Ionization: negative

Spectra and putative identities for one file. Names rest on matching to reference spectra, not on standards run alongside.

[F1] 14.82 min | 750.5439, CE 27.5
  (61.988, 68)
  (78.959, 13) <O3P->
  (259.243, 10) <C19H31->
  (283.264, 12) <C18H35O2->
  (303.233, 100) <C20H31O2->
  (329.248, 24) <C22H33O2->
  (464.314, 8) <C23H47NO6P->
Result: Composition C43H77NO7P-; not identified further.

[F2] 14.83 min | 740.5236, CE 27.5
  (61.988, 46)
  (78.959, 22) <O3P->
  (134.985, 7) <C3H4O4P->
  (146.966, 8)
  (152.996, 16)
  (255.233, 23)
  (277.217, 28) <C18H29O2->
  (279.232, 8) <C18H31O2->
  (283.264, 100) <C18H35O2->
  (305.248, 27) <C20H33O2->
Result: Composition C41H75NO8P-; not identified further.

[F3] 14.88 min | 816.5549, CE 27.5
  (61.988, 79)
  (78.959, 33) <O3P->
  (283.241, 39)
  (309.280, 100) <C20H37O2->
  (327.232, 39) <C22H31O2->
Result: Composition C47H79NO8P-; not identified further.

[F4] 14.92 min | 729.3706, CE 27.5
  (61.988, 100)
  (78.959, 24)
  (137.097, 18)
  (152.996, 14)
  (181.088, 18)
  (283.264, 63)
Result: No annotation.

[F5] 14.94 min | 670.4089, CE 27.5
  (61.988, 93)
  (69.035, 23) <C4H5O->
  (78.959, 29) <O3P->
  (163.113, 64) <C11H15O->
  (207.102, 33) <C12H15O3->
  (283.264, 100) <C18H35O2->
Result: Precursor ion composition C35H61NO9P-; no structure assigned.

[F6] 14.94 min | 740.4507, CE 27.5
  (61.988, 23)
  (78.959, 18) <O3P->
  (134.985, 5) <C3H4O4P->
  (152.996, 18)
  (215.144, 4) <C15H19O->
  (255.233, 8)
  (277.217, 8) <C18H29O2->
  (283.264, 100) <C18H35O2->
  (283.296, 4)
  (305.248, 12) <C20H33O2->
Result: Precursor ion composition C39H67NO10P-; no structure assigned.

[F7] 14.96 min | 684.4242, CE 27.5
  (61.988, 13)
  (69.035, 19) <C4H5O->
  (78.959, 12) <O3P->
  (140.012, 13) <C2H7NO4P->
  (159.118, 19) <C12H15->
  (177.128, 35) <C12H17O->
  (196.037, 12) <C5H11NO5P->
  (203.107, 18) <C13H15O2->
  (221.118, 55) <C13H17O3->
  (283.264, 100) <C18H35O2->
Result: The ion is best explained as C36H63NO9P-.

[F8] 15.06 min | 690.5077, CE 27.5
  (61.988, 11)
  (78.959, 11) <O3P->
  (122.985, 10) <C2H4O4P->
  (123.045, 5) <C7H7O2->
  (140.011, 4)
  (152.996, 7)
  (227.202, 10) <C14H27O2->
  (255.233, 100)
  (283.264, 22) <C18H35O2->
  (284.267, 4)
Result: PE 16:0_16:0, C37H74NO8P, [M-H]-; phosphatidylethanolamine by its class-specific fragments. Branching and the place of the chain on the backbone are not determined.

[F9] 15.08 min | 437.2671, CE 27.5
  (78.959, 27) <O3P->
  (96.970, 3) <H2O4P->
  (152.996, 100)
  (171.006, 3) <C3H8O6P->
  (283.264, 1) <C18H35O2- loss of C3H7O5P>
  (437.267, 5) <precursor>
Result: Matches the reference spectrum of LPA 18:0: C21H43O7P, ion [M-H]-. The spectrum gives chain length, not branching or attachment site.

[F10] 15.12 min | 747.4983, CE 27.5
  (61.988, 49)
  (78.959, 39) <O3P->
  (96.970, 6) <H2O4P->
  (152.996, 49)
  (255.233, 10)
  (281.248, 4) <C18H33O2->
  (283.264, 100) <C18H35O2->
  (284.267, 8)
  (419.256, 10) <C21H40O6P->
  (437.267, 6) <C21H42O7P->
Result: Level 3: PA 40:6 | C43H73O8P | [M-H]-.

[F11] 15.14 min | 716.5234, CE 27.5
  (61.988, 13)
  (78.959, 8) <O3P->
  (121.066, 3)
  (122.985, 9) <C2H4O4P->
  (140.012, 4) <C2H7NO4P->
  (149.061, 3)
  (253.217, 5) <C16H29O2->
  (255.233, 66)
  (281.248, 100) <C18H33O2->
  (283.264, 8) <C18H35O2->
Result: Lipid: PE 16:0_18:1 (C39H76NO8P, [M-H]-). Chain lengths come from the fragments; sn-positions and double-bond positions are open.

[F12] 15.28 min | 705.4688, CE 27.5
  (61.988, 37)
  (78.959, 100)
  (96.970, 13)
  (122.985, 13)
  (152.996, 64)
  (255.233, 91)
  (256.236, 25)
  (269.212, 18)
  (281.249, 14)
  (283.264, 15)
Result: No confident match or formula.

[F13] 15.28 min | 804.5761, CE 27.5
  (61.988, 30)
  (72.993, 3)
  (78.959, 7) <O3P->
  (122.985, 3)
  (152.996, 3)
  (168.043, 3)
  (255.233, 50)
  (281.217, 3)
  (281.249, 100) <C18H33O2->
  (283.265, 5) <C18H35O2->
Result: Composition C43H83NO10P-; not identified further. Class: Glycerophospholipids.

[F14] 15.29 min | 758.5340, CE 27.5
  (61.988, 100)
  (78.959, 12) <O3P->
  (115.040, 6) <C5H7O3->
  (122.985, 4) <C2H4O4P->
  (152.996, 7)
  (255.233, 52)
  (269.212, 10) <C16H29O3->
  (281.248, 99) <C18H33O2->
  (283.264, 14) <C18H35O2->
  (295.228, 16) <C18H31O3->
Result: Composition C41H77NO9P-; not identified further. Class: Glycerophospholipids.

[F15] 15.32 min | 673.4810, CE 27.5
  (61.988, 13)
  (78.959, 27) <O3P->
  (96.970, 4) <H2O4P->
  (152.996, 40)
  (255.233, 100)
  (281.249, 30) <C18H33O2->
  (283.264, 6) <C18H35O2->
  (391.225, 11) <C19H36O6P->
  (409.236, 6) <C19H38O7P->
  (417.242, 2)
Result: [M-H]- of PA 16:0_18:1, C37H71O8P (rule-based lipid annotation).

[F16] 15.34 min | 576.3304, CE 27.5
  (59.014, 5) <C2H3O2->
  (61.988, 9)
  (78.959, 12) <O3P->
  (112.040, 5) <C5H6NO2->
  (115.040, 21) <C5H7O3->
  (152.996, 15)
  (255.233, 3)
  (283.264, 100) <C18H35O2->
  (292.059, 3)
  (576.330, 6) <precursor>
Result: Composition C28H51NO9P-; not identified further. This ion alone may not settle the call.

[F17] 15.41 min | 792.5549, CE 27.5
  (61.988, 74)
  (78.959, 22) <O3P->
  (140.012, 10) <C2H7NO4P->
  (152.996, 6)
  (196.038, 10) <C5H11NO5P->
  (255.233, 22)
  (283.264, 100) <C18H35O2->
  (285.259, 10) <C21H33->
  (303.233, 6) <C20H31O2->
  (329.248, 71) <C22H33O2->
Result: Lipid: PE 18:0_22:5 (C45H80NO8P, [M-H]-).

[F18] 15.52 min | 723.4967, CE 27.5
  (61.988, 100)
  (78.959, 15) <O3P->
  (96.970, 2)
  (99.009, 1)
  (152.996, 22)
  (155.071, 2)
  (283.264, 40) <C18H35O2->
  (303.233, 6) <C20H31O2->
  (419.257, 4)
  (437.268, 2)
Result: [M-H]- of PA 18:0_20:4, C41H73O8P (rule-based lipid annotation).

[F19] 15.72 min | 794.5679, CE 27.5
  (61.988, 100)
  (78.959, 9) <O3P->
  (152.996, 4)
  (255.233, 13)
  (281.248, 5) <C18H33O2->
  (283.264, 16) <C18H35O2->
  (303.232, 9) <C20H31O2->
Result: Composition C45H81NO8P-; not identified further. Class: Glycerophospholipids.

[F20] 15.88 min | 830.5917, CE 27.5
  (61.988, 41)
  (78.959, 8) <O3P->
  (146.966, 6)
  (279.233, 100) <C18H31O2->
  (280.237, 4)
  (283.264, 44) <C18H35O2->
  (284.268, 5)
  (303.232, 5) <C20H31O2->
  (304.236, 5)
  (305.247, 11)
Result: Composition C45H85NO10P-; not identified further.

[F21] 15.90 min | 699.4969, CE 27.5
  (61.988, 70)
  (78.959, 36) <O3P->
  (152.996, 50)
  (255.233, 13)
  (279.233, 35) <C18H31O2->
  (281.248, 15) <C18H33O2->
  (283.264, 100) <C18H35O2->
  (284.267, 5)
  (419.256, 10) <C21H40O6P->
  (437.267, 5) <C21H42O7P->
Result: phosphatidic acid; PA 36:2; C39H73O8P; [M-H]-. Only the total of carbons and double bonds is known.

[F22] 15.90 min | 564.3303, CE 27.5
  (57.034, 4)
  (61.988, 12)
  (78.959, 5) <O3P->
  (101.024, 100) <C4H5O3->
  (143.071, 22) <C7H11O3->
  (152.996, 3)
  (196.038, 4)
  (283.264, 32) <C18H35O2->
  (308.296, 3)
  (480.309, 5) <C23H47NO7P- loss of C4H4O2>
Result: Composition C27H51NO9P-; not identified further. Class: Glycerophospholipids.

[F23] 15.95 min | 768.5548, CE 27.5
  (61.988, 10)
  (78.959, 10) <O3P->
  (140.012, 5) <C2H7NO4P->
  (146.966, 2)
  (152.996, 2)
  (196.038, 4)
  (283.264, 53) <C18H35O2->
  (284.268, 2)
  (305.212, 2)
  (305.248, 100) <C20H33O2->
Result: Level 3: PE 18:0_20:3 | C43H80NO8P | [M-H]-. Chain lengths come from the fragments; sn-positions and double-bond positions are open.

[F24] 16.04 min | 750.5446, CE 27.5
  (61.988, 42)
  (72.993, 15) <C2HO3->
  (78.959, 19) <O3P->
  (140.012, 7) <C2H7NO4P->
  (205.196, 6) <C15H25->
  (259.243, 17) <C19H31->
  (267.270, 6) <C18H35O->
  (283.264, 7) <C18H35O2->
  (303.233, 100) <C20H31O2->
  (464.314, 9) <C23H47NO6P->
Result: Composition C43H77NO7P-; not identified further. Class: Glycerophospholipids.

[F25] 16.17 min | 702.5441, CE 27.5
  (61.988, 14)
  (78.959, 11) <O3P->
  (152.996, 7)
  (197.118, 6) <C11H17O3->
  (211.134, 7) <C12H19O3->
  (255.233, 94)
  (281.248, 100) <C18H33O2->
  (283.264, 30) <C18H35O2->
Result: Composition C39H77NO7P-; not identified further. Class: Glycerophospholipids.

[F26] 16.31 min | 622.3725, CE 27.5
  (61.988, 22)
  (78.959, 44) <O3P->
  (97.066, 24) <C6H9O->
  (99.009, 33) <C4H3O3->
  (122.985, 16) <C2H4O4P->
  (131.035, 15) <C5H7O4->
  (152.996, 28)
  (159.066, 22) <C7H11O4->
  (283.264, 100) <C18H35O2->
Result: Composition C30H57NO10P-; not identified further.

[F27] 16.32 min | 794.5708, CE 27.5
  (61.988, 38)
  (78.959, 14) <O3P->
  (140.012, 11) <C2H7NO4P->
  (146.966, 5)
  (196.038, 6) <C5H11NO5P->
  (283.264, 91) <C18H35O2->
  (287.274, 5) <C21H35->
  (331.264, 100) <C22H35O2->
  (331.304, 4)
  (480.309, 3)
Result: Fragments are those of a phosphatidylethanolamine. Mass fits PE 18:0_22:4, C45H82NO8P, as [M-H]-. Chain lengths come from the fragments; sn-positions and double-bond positions are open.

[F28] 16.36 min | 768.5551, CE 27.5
  (61.988, 49)
  (78.959, 12) <O3P->
  (140.012, 7) <C2H7NO4P->
  (146.966, 14)
  (152.995, 5)
  (196.038, 5) <C5H11NO5P->
  (283.264, 65) <C18H35O2->
  (284.267, 5)
  (305.248, 100) <C20H33O2->
  (480.307, 4)
Result: phosphatidylethanolamine; PE 18:0_20:3; C43H80NO8P; [M-H]-. Double-bond positions are not determined.

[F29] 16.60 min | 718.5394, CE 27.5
  (61.988, 12)
  (78.959, 5) <O3P->
  (140.012, 3)
  (151.113, 4)
  (255.233, 100)
  (255.261, 2)
  (283.264, 37) <C18H35O2->
  (480.314, 2)
Result: PE 16:0_18:0, C39H78NO8P, [M-H]-; phosphatidylethanolamine by its class-specific fragments.

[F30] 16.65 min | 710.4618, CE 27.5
  (61.988, 100)
  (78.959, 28) <O3P->
  (125.097, 68) <C8H13O->
  (229.145, 17) <C12H21O4->
  (255.233, 16)
  (283.264, 50) <C18H35O2->
Result: Precursor ion composition C35H69NO11P-; no structure assigned.

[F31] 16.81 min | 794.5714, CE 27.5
  (61.988, 100)
  (75.009, 15) <C2H3O3->
  (78.959, 17) <O3P->
  (146.966, 15)
  (255.232, 10)
  (283.264, 35) <C18H35O2->
  (303.233, 34) <C20H31O2->
  (311.295, 26) <C20H39O2->
  (331.264, 39) <C22H35O2->
Result: Composition C45H81NO8P-; not identified further.

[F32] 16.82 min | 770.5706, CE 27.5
  (61.988, 27)
  (78.959, 9) <O3P->
  (140.012, 4) <C2H7NO4P->
  (255.233, 5)
  (279.233, 11) <C18H31O2->
  (281.249, 19) <C18H33O2->
  (283.264, 43) <C18H35O2->
  (307.264, 100) <C20H35O2->
  (309.280, 16) <C20H37O2->
Result: Level 3: PE 38:2 | C43H82NO8P | [M-H]-. Only the total of carbons and double bonds is known.

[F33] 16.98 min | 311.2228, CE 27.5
  (73.029, 44) <C3H5O2->
  (237.222, 17) <C16H29O- loss of C2H2O3>
  (249.222, 16) <C17H29O- loss of CH2O3>
  (267.233, 33) <C17H31O2- loss of CO2>
  (293.212, 14) <C18H29O3- loss of H2O>
  (311.223, 100) <precursor>
Result: Composition C18H31O4-; not identified further.

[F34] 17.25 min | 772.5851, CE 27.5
  (61.988, 100)
  (78.959, 21) <O3P->
  (96.970, 7) <H2O4P->
  (255.233, 6)
  (281.248, 41) <C18H33O2->
  (283.264, 16) <C18H35O2->
Result: Composition C43H83NO8P-; not identified further.

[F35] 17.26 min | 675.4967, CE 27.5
  (61.988, 40)
  (78.959, 47) <O3P->
  (152.996, 56)
  (255.233, 58)
  (283.264, 100) <C18H35O2->
Result: PA 16:0_18:0, C37H73O8P, [M-H]-; phosphatidic acid by its class-specific fragments. The spectrum gives chain length, not branching or attachment site.

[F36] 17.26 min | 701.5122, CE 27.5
  (61.988, 100)
  (78.959, 29) <O3P->
  (152.996, 37)
  (255.233, 21)
  (281.248, 22) <C18H33O2->
  (283.264, 59) <C18H35O2->
  (309.280, 6) <C20H37O2->
  (419.257, 6) <C21H40O6P->
  (437.267, 4)
Result: PA 18:0_18:1, C39H75O8P, [M-H]-; phosphatidic acid by its class-specific fragments.

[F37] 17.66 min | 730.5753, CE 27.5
  (61.988, 22)
  (78.959, 10) <O3P->
  (255.233, 12)
  (281.248, 100) <C18H33O2->
  (283.263, 6)
  (309.280, 15) <C20H37O2->
Result: Composition C41H81NO7P-; not identified further.

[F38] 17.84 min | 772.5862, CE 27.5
  (61.988, 87)
  (78.959, 14) <O3P->
  (255.233, 11)
  (281.248, 31) <C18H33O2->
  (283.264, 40) <C18H35O2->
  (309.280, 100) <C20H37O2->
  (311.295, 9) <C20H39O2->
Result: Composition C43H83NO8P-; not identified further.
